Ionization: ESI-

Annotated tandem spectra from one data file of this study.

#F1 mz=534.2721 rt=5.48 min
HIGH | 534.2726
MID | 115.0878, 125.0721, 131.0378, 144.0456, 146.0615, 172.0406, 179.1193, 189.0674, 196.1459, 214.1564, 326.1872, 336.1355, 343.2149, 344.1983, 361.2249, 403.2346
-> Ion C29H36N5O5-, likely [M-H]- of C29H37N5O5; structure open. (p = 0.94).
Annotated peaks: 115.0878 C5H11N2O- | 125.0721 C6H9N2O- | 131.0378 C8H5NO-• | 144.0456 C9H6NO- | 146.0615 C9H8NO- | 172.0406 C10H6NO2- | 179.1193 C10H15N2O- | 189.0674 C10H9N2O2- | 196.1459 C10H18N3O- | 214.1564 C10H20N3O2- | 326.1872 C19H24N3O2- | 336.1355 C19H18N3O3- | 343.2149 C19H27N4O2- | 344.1983 C19H26N3O3- | 361.2249 C19H29N4O3- | 403.2346 C21H31N4O4- | 534.2726 C29H36N5O5- precursor

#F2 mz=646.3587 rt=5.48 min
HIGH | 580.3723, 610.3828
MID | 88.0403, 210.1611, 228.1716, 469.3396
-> Ion C30H53ClN5O8-, likely [M+Cl]- of C30H53N5O8; structure open. Likely class: Peptidomimetics. (p = 0.96).
Annotated peaks: 88.0403 C3H6NO2- | 210.1611 C11H20N3O- | 228.1716 C11H22N3O2- | 469.3396 C24H45N4O5- | 580.3723 C29H50N5O7- (CH3ClO lost) | 610.3828 C30H52N5O8- (HCl lost)

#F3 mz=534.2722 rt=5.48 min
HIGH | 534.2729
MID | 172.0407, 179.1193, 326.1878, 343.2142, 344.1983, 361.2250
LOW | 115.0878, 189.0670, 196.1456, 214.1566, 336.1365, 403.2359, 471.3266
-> Ion C29H36N5O5-, likely [M-H]- of C29H37N5O5; structure open. (p = 0.97).
Annotated peaks: 115.0878 C5H11N2O- | 172.0407 C10H6NO2- | 179.1193 C10H15N2O- | 189.0670 C10H9N2O2- | 196.1456 C10H18N3O- | 214.1566 C10H20N3O2- | 326.1878 C19H24N3O2- | 336.1365 C21H20O4-• | 343.2142 C19H27N4O2- | 344.1983 C19H26N3O3- | 361.2250 C19H29N4O3- | 403.2359 C21H31N4O4- | 534.2729 C29H36N5O5- precursor

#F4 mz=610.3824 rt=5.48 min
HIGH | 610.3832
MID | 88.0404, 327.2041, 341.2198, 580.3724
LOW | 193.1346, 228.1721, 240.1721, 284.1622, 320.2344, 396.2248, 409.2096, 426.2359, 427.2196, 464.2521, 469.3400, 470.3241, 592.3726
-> The ion is C30H52N5O8-. (p = 0.99).
Annotated peaks: 88.0404 C3H6NO2- | 193.1346 C11H17N2O- | 228.1721 C11H22N3O2- | 240.1721 C12H22N3O2- | 284.1622 C13H22N3O4- | 320.2344 C18H30N3O2- | 327.2041 C15H27N4O4- | 341.2198 C16H29N4O4- | 396.2248 C18H30N5O5- | 409.2096 C19H29N4O6- | 426.2359 C19H32N5O6- | 427.2196 C19H31N4O7- | 464.2521 C22H34N5O6- | 469.3400 C24H45N4O5- | 470.3241 C24H44N3O6- | 580.3724 C29H50N5O7- (CH2O lost) | 592.3726 C30H50N5O7- (H2O lost) | 610.3832 C30H52N5O8- precursor

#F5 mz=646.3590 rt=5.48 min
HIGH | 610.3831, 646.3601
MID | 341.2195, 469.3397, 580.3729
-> Ion C30H53ClN5O8-, likely [M+Cl]- of C30H53N5O8; structure open. Likely class: Peptidomimetics. (p = 0.98).
Annotated peaks: 341.2195 C16H29N4O4- | 469.3397 C24H45N4O5- | 580.3729 C29H50N5O7- (CH3ClO lost) | 610.3831 C30H52N5O8- (HCl lost) | 646.3601 C30H53ClN5O8- precursor

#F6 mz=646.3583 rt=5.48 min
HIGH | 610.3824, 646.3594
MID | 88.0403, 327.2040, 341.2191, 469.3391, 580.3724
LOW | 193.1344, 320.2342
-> Ion C30H53ClN5O8-, likely [M+Cl]- of C30H53N5O8; structure open. Likely class: Peptidomimetics. (p = 0.97).
Annotated peaks: 88.0403 C3H6NO2- | 193.1344 C11H17N2O- | 320.2342 C18H30N3O2- | 327.2040 C15H27N4O4- | 469.3391 C24H45N4O5- | 580.3724 C29H50N5O7- (CH3ClO lost) | 610.3824 C30H52N5O8- (HCl lost) | 646.3594 C30H53ClN5O8- precursor

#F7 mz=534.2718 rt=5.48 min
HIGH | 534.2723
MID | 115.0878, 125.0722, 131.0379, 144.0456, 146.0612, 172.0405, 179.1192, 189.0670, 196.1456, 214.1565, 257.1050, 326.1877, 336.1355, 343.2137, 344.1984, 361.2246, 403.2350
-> Ion C29H36N5O5-, likely [M-H]- of C29H37N5O5; structure open. (p = 0.93).
Annotated peaks: 115.0878 C5H11N2O- | 125.0722 C6H9N2O- | 131.0379 C8H5NO-• | 144.0456 C9H6NO- | 146.0612 C9H8NO- | 172.0405 C10H6NO2- | 179.1192 C10H15N2O- | 189.0670 C10H9N2O2- | 196.1456 C10H18N3O- | 214.1565 C10H20N3O2- | 257.1050 C13H13N4O2- | 326.1877 C19H24N3O2- | 336.1355 C19H18N3O3- | 343.2137 C19H27N4O2- | 344.1984 C19H26N3O3- | 361.2246 C19H29N4O3- | 403.2350 C21H31N4O4- | 534.2723 C29H36N5O5- precursor

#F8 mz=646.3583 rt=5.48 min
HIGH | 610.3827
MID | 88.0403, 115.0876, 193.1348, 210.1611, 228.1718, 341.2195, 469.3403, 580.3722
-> Ion C30H53ClN5O8-, likely [M+Cl]- of C30H53N5O8; structure open. Likely class: Peptidomimetics. (p = 0.97).
Annotated peaks: 88.0403 C3H6NO2- | 115.0876 C5H11N2O- | 193.1348 C11H17N2O- | 210.1611 C11H20N3O- | 228.1718 C11H22N3O2- | 341.2195 C16H29N4O4- | 580.3722 C29H50N5O7- (CH3ClO lost) | 610.3827 C30H52N5O8- (HCl lost)

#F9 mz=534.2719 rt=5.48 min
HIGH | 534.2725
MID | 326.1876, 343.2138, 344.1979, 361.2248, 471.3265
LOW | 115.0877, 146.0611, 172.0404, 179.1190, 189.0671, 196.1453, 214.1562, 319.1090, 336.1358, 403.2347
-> Ion C29H36N5O5-, likely [M-H]- of C29H37N5O5; structure open. (p = 0.96).
Annotated peaks: 115.0877 C5H11N2O- | 146.0611 C9H8NO- | 172.0404 C10H6NO2- | 179.1190 C10H15N2O- | 189.0671 C10H9N2O2- | 196.1453 C10H18N3O- | 214.1562 C10H20N3O2- | 319.1090 C19H15N2O3- | 326.1876 C19H24N3O2- | 336.1358 C19H18N3O3- | 343.2138 C19H27N4O2- | 344.1979 C19H26N3O3- | 361.2248 C19H29N4O3- | 403.2347 C21H31N4O4- | 534.2725 C29H36N5O5- precursor

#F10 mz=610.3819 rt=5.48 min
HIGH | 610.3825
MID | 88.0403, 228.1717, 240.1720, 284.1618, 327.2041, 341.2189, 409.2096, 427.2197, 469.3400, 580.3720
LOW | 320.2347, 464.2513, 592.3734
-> The ion is C30H52N5O8-. Likely class: Peptidomimetics. (p = 0.99).
Annotated peaks: 88.0403 C3H6NO2- | 228.1717 C11H22N3O2- | 240.1720 C12H22N3O2- | 284.1618 C13H22N3O4- | 320.2347 C18H30N3O2- | 327.2041 C15H27N4O4- | 409.2096 C19H29N4O6- | 427.2197 C19H31N4O7- | 464.2513 C22H34N5O6- | 469.3400 C24H45N4O5- | 580.3720 C29H50N5O7- (CH2O lost) | 592.3734 C30H50N5O7- (H2O lost) | 610.3825 C30H52N5O8- precursor

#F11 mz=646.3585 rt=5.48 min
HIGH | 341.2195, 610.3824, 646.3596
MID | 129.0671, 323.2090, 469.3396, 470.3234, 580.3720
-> Ion C30H53ClN5O8-, likely [M+Cl]- of C30H53N5O8; structure open. Likely class: Peptidomimetics. (p = 0.98).
Annotated peaks: 129.0671 C5H9N2O2- | 323.2090 C16H27N4O3- | 341.2195 C16H29N4O4- | 469.3396 C24H45N4O5- | 470.3234 C24H44N3O6- | 580.3720 C29H50N5O7- (CH3ClO lost) | 610.3824 C30H52N5O8- (HCl lost) | 646.3596 C30H53ClN5O8- precursor

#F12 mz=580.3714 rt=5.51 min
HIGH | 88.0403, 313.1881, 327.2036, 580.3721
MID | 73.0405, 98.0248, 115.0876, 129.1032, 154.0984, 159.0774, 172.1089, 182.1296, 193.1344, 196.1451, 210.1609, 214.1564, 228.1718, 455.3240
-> Ion C29H50N5O7-, likely [M-H]- of C29H51N5O7; structure open. (p = 0.95).
Annotated peaks: 73.0405 C2H5N2O- | 88.0403 C3H6NO2- | 98.0248 C4H4NO2- | 115.0876 C5H11N2O- | 129.1032 C6H13N2O- | 154.0984 C7H12N3O- | 159.0774 C6H11N2O3- | 172.1089 C7H14N3O2- | 182.1296 C9H16N3O- | 193.1344 C11H17N2O- | 196.1451 C10H18N3O- | 210.1609 C11H20N3O- | 214.1564 C10H20N3O2- | 228.1718 C11H22N3O2- | 313.1881 C14H25N4O4- | 327.2036 C15H27N4O4- | 455.3240 C23H43N4O5- | 580.3721 C29H50N5O7- precursor

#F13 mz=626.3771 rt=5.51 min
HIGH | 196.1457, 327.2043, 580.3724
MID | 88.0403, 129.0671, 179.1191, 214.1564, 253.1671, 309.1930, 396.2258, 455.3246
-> The ion is C30H52N5O9-. Likely class: Peptidomimetics. (p = 0.98).
Annotated peaks: 88.0403 C3H6NO2- | 129.0671 C5H9N2O2- | 179.1191 C10H15N2O- | 196.1457 C10H18N3O- | 214.1564 C10H20N3O2- | 253.1671 C12H21N4O2- | 309.1930 C15H25N4O3- | 327.2043 C15H27N4O4- | 396.2258 C18H30N5O5- | 455.3246 C23H43N4O5- | 580.3724 C29H50N5O7- (CH2O2 lost)

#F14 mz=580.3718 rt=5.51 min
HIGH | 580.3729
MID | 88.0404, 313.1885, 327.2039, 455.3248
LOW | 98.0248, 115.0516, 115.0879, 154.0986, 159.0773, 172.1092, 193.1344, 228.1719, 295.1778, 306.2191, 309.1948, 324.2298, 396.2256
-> Ion C29H50N5O7-, likely [M-H]- of C29H51N5O7; structure open. Likely class: Peptidomimetics. (p = 0.95).
Annotated peaks: 88.0404 C3H6NO2- | 98.0248 C4H4NO2- | 115.0516 C4H7N2O2- | 115.0879 C5H11N2O- | 154.0986 C7H12N3O- | 159.0773 C6H11N2O3- | 172.1092 C7H14N3O2- | 193.1344 C11H17N2O- | 228.1719 C11H22N3O2- | 295.1778 C14H23N4O3- | 306.2191 C17H28N3O2- | 309.1948 C17H27NO4-• | 313.1885 C14H25N4O4- | 324.2298 C17H30N3O3- | 327.2039 C15H27N4O4- | 396.2256 C18H30N5O5- | 455.3248 C23H43N4O5- | 580.3729 C29H50N5O7- precursor

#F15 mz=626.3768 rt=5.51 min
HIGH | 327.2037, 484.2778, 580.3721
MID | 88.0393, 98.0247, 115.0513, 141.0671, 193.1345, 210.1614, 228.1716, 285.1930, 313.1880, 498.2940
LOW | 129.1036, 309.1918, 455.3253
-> The ion is C30H52N5O9-. This ion alone may not settle the call. (p = 0.95).
Annotated peaks: 98.0247 C4H4NO2- | 115.0513 C4H7N2O2- | 129.1036 C6H13N2O- | 141.0671 C6H9N2O2- | 193.1345 C11H17N2O- | 210.1614 C11H20N3O- | 228.1716 C11H22N3O2- | 285.1930 C13H25N4O3- | 309.1918 C14H29O7- | 313.1880 C14H25N4O4- | 327.2037 C15H27N4O4- | 484.2778 C22H38N5O7- | 498.2940 C23H40N5O7- | 580.3721 C29H50N5O7- (CH2O2 lost)

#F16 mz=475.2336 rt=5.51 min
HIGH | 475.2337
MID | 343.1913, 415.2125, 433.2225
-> The ion is C26H35O8-. (p = 1.00).
Annotated peaks: 343.1913 C21H27O4- | 415.2125 C24H31O6- (C2H4O2 lost) | 433.2225 C24H33O7- (C2H2O lost) | 475.2337 C26H35O8- precursor

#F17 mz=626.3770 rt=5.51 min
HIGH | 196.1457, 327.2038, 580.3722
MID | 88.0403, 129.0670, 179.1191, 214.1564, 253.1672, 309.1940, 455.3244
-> The ion is C30H52N5O9-. Likely class: Peptidomimetics. (p = 0.98).
Annotated peaks: 88.0403 C3H6NO2- | 129.0670 C5H9N2O2- | 179.1191 C10H15N2O- | 196.1457 C10H18N3O- | 214.1564 C10H20N3O2- | 253.1672 C12H21N4O2- | 309.1940 C15H25N4O3- | 327.2038 C15H27N4O4- | 455.3244 C23H43N4O5- | 580.3722 C29H50N5O7- (CH2O2 lost)

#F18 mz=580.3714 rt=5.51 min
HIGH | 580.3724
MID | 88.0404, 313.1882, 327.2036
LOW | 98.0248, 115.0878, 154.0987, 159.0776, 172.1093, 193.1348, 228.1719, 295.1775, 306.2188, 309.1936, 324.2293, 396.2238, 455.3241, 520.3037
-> The ion is C29H50N5O7-. Likely class: Peptidomimetics. (p = 0.97).
Annotated peaks: 88.0404 C3H6NO2- | 98.0248 C4H4NO2- | 115.0878 C5H11N2O- | 154.0987 C7H12N3O- | 159.0776 C6H11N2O3- | 172.1093 C7H14N3O2- | 193.1348 C11H17N2O- | 228.1719 C11H22N3O2- | 295.1775 C14H23N4O3- | 306.2188 C17H28N3O2- | 309.1936 C15H25N4O3- | 313.1882 C14H25N4O4- | 324.2293 C17H30N3O3- | 327.2036 C15H27N4O4- | 455.3241 C23H43N4O5- | 520.3037 C27H42N3O7- (C2H8N2 lost) | 580.3724 C29H50N5O7- precursor

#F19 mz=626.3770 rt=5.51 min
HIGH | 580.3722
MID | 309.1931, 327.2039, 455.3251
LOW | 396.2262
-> The ion is C30H52N5O9-. Likely class: Peptidomimetics. (p = 0.99).
Annotated peaks: 309.1931 C15H25N4O3- | 327.2039 C15H27N4O4- | 580.3722 C29H50N5O7- (CH2O2 lost)

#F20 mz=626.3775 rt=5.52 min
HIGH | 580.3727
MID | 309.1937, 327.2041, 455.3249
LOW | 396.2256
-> The ion is C30H52N5O9-. (p = 0.99).
Annotated peaks: 309.1937 C15H25N4O3- | 327.2041 C15H27N4O4- | 396.2256 C18H30N5O5- | 455.3249 C23H43N4O5- | 580.3727 C29H50N5O7- (CH2O2 lost)
